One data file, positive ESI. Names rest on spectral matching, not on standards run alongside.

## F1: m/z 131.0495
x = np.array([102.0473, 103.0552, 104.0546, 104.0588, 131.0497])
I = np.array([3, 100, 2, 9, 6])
ion = ["", "C8H7+", "", "", "precursor"]
Identity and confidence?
Ion formula C9H7O+; adduct and structure open. Elutes at 4.0 min. CE 15.
Chance of each structure for C9H8O2 [M+H-H2O]+: Cinnamic acid, O=C(O)C=Cc1ccccc1 20%; other 80%

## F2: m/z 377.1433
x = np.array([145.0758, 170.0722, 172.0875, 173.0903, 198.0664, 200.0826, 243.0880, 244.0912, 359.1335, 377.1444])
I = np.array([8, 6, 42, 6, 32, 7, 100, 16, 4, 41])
ion = ["", "", "C10H10N3+", "", "C11H8N3O+", "C11H10N3O+", "", "", "C17H19N4O5+", "precursor"]
Which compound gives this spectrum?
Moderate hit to Riboflavin, Cc1cc2nc3c(O)nc(=O)nc-3n(CC(O)C(O)C(O)CO)c2cc1C; C17H20N4O6 as [M+H]+. The formula is firmer than the structure. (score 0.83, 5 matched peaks). Elutes at 2.3 min. CE 15.

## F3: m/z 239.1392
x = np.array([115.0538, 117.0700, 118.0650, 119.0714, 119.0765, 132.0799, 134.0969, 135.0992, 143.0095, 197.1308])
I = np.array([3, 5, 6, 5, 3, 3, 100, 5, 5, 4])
ion = ["", "C9H9+", "C8H8N+", "C5H11O3+", "", "", "C9H12N+", "", "", ""]
Annotation?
Likely formula C12H18N2O3 ([M+H]+, ion C12H19N2O3+). Elutes at 4.3 min. CE 15.
Chance of each structure for C12H18N2O3 [M+H]+: CC(=O)NC(CCCCn1cccc1)C(=O)O (in silico) 21%; other 79%

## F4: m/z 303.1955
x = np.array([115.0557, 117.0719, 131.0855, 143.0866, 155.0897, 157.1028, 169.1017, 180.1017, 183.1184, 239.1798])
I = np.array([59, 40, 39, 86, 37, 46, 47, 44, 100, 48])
ion = ["C9H7+", "", "C10H11+", "C11H11+", "", "", "C13H13+", "", "C14H15+", "C18H23+"]
Identity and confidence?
Ion formula C19H27O3+; adduct and structure open. Elutes at 6.0 min. CE 15.

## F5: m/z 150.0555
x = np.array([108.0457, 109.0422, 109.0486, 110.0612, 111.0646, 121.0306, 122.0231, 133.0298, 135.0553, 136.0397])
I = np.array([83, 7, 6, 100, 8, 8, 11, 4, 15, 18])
ion = ["C6H6NO+", "", "", "", "", "", "C6H4NO2+", "C8H5O2+", "", "C7H6NO2+"]
Annotation?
Ion formula C8H8NO2+; adduct and structure open. Elutes at 1.5 min. CE 15.
Chance of each structure for C8H7NO2 [M+H]+: NAPQI, CC(=O)N=C1C=CC(=O)C=C1 24%; other 76%

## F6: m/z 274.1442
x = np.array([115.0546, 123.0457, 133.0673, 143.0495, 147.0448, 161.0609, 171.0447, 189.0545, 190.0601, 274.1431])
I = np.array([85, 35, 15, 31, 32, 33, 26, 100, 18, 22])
ion = ["C9H7+", "", "", "C10H7O+", "C9H7O2+", "C10H9O2+", "C11H7O2+", "C11H9O3+", "", "precursor"]
What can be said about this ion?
Ion formula C16H20NO3+; adduct and structure open. Elutes at 6.4 min. CE 15.

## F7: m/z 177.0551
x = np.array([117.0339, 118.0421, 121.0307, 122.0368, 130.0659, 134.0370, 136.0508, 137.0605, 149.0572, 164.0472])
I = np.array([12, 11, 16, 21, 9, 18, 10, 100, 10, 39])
ion = ["C8H5O+", "", "", "", "", "", "", "", "", ""]
Identity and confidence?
Ion formula C10H9O3+; adduct and structure open. Elutes at 2.3 min. CE 15.

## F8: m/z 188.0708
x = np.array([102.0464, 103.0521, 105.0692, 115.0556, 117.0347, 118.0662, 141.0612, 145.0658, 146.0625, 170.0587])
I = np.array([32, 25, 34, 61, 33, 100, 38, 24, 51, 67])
ion = ["", "", "C8H9+", "C9H7+", "C8H5O+", "C8H8N+", "", "C10H9O+", "", "C11H8NO+"]
Best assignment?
Ion formula C11H10NO2+; adduct and structure open. Elutes at 3.4 min. CE 15.

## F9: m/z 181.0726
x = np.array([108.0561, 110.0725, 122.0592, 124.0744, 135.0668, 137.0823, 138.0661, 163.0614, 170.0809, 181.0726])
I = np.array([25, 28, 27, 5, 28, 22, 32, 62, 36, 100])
ion = ["C5H6N3+", "C5H8N3+", "", "", "C6H7N4+", "C6H9N4+", "C6H8N3O+", "C7H7N4O+", "", "precursor"]
Identity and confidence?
Likely formula C7H8N4O2 ([M+H]+, ion C7H9N4O2+). Elutes at 1.9 min. CE 15.
Chance of each structure for C7H8N4O2 [M+H]+: Theobromine, Cn1cnc2c1c(=O)[nH]c(=O)n2C 22%; other 78%

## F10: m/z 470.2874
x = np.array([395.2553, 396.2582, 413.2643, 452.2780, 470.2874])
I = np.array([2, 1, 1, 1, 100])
ion = ["C24H36NaO3+", "", "C24H38NaO4+", "C26H39NNaO4+", "precursor"]
What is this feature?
Likely formula C26H41NO5 ([M+Na]+, ion C26H41NNaO5+). Elutes at 7.3 min. CE 15.
Chance of each structure for C26H41NO5 [M+Na]+: CC(CCC(=O)NCC(=O)O)C1CCC2C3CCC4CC(=O)CCC4(C)C3CC(O)C12C (in silico) 14%; other 86%

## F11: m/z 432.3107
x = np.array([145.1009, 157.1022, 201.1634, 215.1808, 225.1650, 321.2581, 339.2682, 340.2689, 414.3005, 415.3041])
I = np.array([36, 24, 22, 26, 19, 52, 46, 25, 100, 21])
ion = ["C11H13+", "C12H13+", "C15H21+", "C16H23+", "C17H21+", "C24H33+", "C24H35O+", "", "C26H40NO3+", ""]
Annotation?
Ion formula C26H42NO4+; adduct and structure open. Elutes at 7.3 min. CE 15.

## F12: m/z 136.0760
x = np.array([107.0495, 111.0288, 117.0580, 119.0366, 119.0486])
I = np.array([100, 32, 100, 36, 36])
ion = ["C7H7O+", "", "", "", "C8H7O+"]
What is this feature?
Ion formula C8H10NO+; adduct and structure open. Elutes at 1.2 min. CE 15.

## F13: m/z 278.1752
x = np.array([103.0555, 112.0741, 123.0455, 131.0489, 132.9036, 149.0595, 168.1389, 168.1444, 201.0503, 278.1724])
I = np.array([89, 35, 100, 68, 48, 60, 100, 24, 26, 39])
ion = ["C8H7+", "", "C7H7O2+", "C9H7O+", "", "C9H9O2+", "C10H18NO+", "", "", "precursor"]
Best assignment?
Ion formula C16H24NO3+; adduct and structure open. Elutes at 5.9 min. CE 15.

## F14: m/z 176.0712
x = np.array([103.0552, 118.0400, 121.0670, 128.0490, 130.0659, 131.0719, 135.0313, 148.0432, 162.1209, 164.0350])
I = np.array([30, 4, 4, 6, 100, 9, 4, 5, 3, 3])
ion = ["C8H7+", "", "", "C9H6N+", "C9H8N+", "", "", "", "", ""]
What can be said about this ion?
Likely formula C10H9NO2 ([M+H]+, ion C10H10NO2+). Class: Indoles and derivatives. Elutes at 2.9 min. CE 15.
Chance of each structure for C10H9NO2 [M+H]+: Indole-3-acetic acid, O=C(O)Cc1c[nH]c2ccccc12 34%; other 66%

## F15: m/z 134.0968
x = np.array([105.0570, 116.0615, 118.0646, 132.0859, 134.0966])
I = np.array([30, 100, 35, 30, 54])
ion = ["", "", "C8H8N+", "", "precursor"]
What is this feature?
Ion formula C9H12N+; adduct and structure open. Possibly formed in the source. Elutes at 4.4 min. CE 15.

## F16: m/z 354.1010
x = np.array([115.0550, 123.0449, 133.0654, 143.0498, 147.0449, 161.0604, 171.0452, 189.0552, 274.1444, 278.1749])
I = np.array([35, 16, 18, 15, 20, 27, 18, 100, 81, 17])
ion = ["C9H7+", "C7H7O2+", "C9H9O+", "C10H7O+", "C9H7O2+", "C10H9O2+", "C11H7O2+", "C11H9O3+", "C16H20NO3+", ""]
What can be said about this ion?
Likely formula C16H19NO6S ([M+H]+, ion C16H20NO6S+). Elutes at 6.4 min. CE 15.
Chance of each structure for C16H19NO6S [M+H]+: O=C(C=CC=Cc1ccc(O)c(OS(=O)(=O)O)c1)N1CCCCC1 (in silico) 8%; O=C(C=CC=Cc1ccc(OS(=O)(=O)O)c(O)c1)N1CCCCC1 (in silico) 7%; other 85%

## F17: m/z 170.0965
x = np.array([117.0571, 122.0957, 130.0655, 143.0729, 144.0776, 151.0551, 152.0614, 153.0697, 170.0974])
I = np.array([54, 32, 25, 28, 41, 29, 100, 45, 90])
ion = ["", "", "C9H8N+", "", "", "", "", "C12H9+", "precursor"]
What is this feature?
Ion formula C12H12N+; adduct and structure open. Elutes at 10.1 min. CE 15.

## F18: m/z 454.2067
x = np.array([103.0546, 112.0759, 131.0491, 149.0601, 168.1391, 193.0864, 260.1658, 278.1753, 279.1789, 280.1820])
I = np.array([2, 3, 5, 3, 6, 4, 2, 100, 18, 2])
ion = ["", "", "C9H7O+", "", "C10H18NO+", "", "", "C16H24NO3+", "", ""]
What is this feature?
Likely formula C22H31NO9 ([M+H]+, ion C22H32NO9+). Class: Organooxygen compounds. Elutes at 5.9 min. CE 15.
Chance of each structure for C22H31NO9 [M+H]+: O=C(O)C1OC(Oc2cc(CCCCC(=O)N3CCCCC3)ccc2O)C(O)C(O)C1O (in silico) 8%; O=C(O)C1OC(Oc2ccc(CCCCC(=O)N3CCCCC3)cc2O)C(O)C(O)C1O (in silico) 8%; other 84%

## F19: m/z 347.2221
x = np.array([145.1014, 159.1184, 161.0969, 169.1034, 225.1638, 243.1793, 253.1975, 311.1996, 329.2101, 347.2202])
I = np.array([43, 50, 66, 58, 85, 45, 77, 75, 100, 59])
ion = ["C11H13+", "", "C11H13O+", "", "C17H21+", "", "C19H25+", "C21H27O2+", "C21H29O3+", "precursor"]
What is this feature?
Ion formula C21H31O4+; adduct and structure open. Elutes at 6.2 min. CE 15.

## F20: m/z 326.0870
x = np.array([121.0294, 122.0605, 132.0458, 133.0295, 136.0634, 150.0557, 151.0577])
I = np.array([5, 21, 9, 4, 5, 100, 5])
ion = ["C7H5O2+", "C7H8NO+", "C8H6NO+", "C8H5O2+", "", "C8H8NO2+", ""]
Which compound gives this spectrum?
Likely formula C14H15NO8 ([M+H]+, ion C14H16NO8+). Class: Organooxygen compounds. Elutes at 1.4 min. CE 15.

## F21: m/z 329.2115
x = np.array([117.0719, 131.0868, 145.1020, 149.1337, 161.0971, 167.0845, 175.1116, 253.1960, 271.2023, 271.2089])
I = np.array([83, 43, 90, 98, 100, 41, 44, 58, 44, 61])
ion = ["", "C10H11+", "C11H13+", "C11H17+", "C11H13O+", "C13H11+", "C12H15O+", "C19H25+", "", ""]
Annotation?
Ion formula C21H29O3+; adduct and structure open. Elutes at 6.2 min. CE 15.
Chance of each structure for C21H28O3 [M+H]+: Pyrethrin I, C=CC=CCC1=C(C)C(OC(=O)C2C(C=C(C)C)C2(C)C)CC1=O 25%; other 75%

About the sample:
MS platform: Waters SYNAPT G2-S
